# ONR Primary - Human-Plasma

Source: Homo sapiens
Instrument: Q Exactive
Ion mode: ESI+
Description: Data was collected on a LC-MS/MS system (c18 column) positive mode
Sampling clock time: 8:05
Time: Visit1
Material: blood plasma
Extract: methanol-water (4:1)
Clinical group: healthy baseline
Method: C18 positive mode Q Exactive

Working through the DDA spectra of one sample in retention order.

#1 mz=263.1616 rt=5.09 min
strong (>30%): 263.1620 [C14H24NaO3+ precursor]
medium (5-30%): 93.0698 [C7H9+] 121.1011 [C9H13+] 107.0854 [C8H11+] 95.0855 [C7H11+]
ID: Composition C14H24NaO3+; not identified further. Another ion of the same compound would help confirm this.

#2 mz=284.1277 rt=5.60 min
strong (>30%): 201.0544 [C12H9O3+ (C5H9N lost)] 284.1283 [C17H18NO3+ precursor] 135.0440 [C8H7O2+]
medium (5-30%): 110.0599 [C6H8NO+] 143.0486 [C10H7O+]
weak (<5%): 115.0543 [C9H7+] 171.0442 159.0447 59.0575 176.1666
ID: Composition C17H18NO3+; not identified further.

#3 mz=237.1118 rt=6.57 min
strong (>30%): 237.1121 [C13H17O4+ precursor] 181.0494 [C9H9O4+ (C4H8 lost)] 209.1174 [C12H17O3+ (CO lost)] 153.0548 [C8H9O3+ (C5H8O lost)] 111.0437 [C6H7O2+] 191.1064 [C12H15O2+ (CH2O2 lost)] 57.0703 [C4H9+]
medium (5-30%): 111.0804 [C7H11O+] 125.0595 [C7H9O2+] 195.1013 [C11H15O3+ (C2H2O lost)] 219.1009 [C13H15O3+ (H2O lost)] 163.0392 [C9H7O3+ (C4H10O lost)] 125.0229 [C6H5O3+] 129.0546 [C6H9O3+]
ID: Composition C13H17O4+; not identified further.

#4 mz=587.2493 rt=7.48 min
strong (>30%): 299.1389 [C17H19N2O3+] 301.1175 [C16H17N2O4+]
medium (5-30%): 287.1392 [C16H19N2O3+] 323.6624 132.0802 [C9H10N+] 62.0393
ID: Likely formula C32H34N4O7 ([M+H]+, ion C32H35N4O7+). Class: Tetrapyrroles and derivatives.
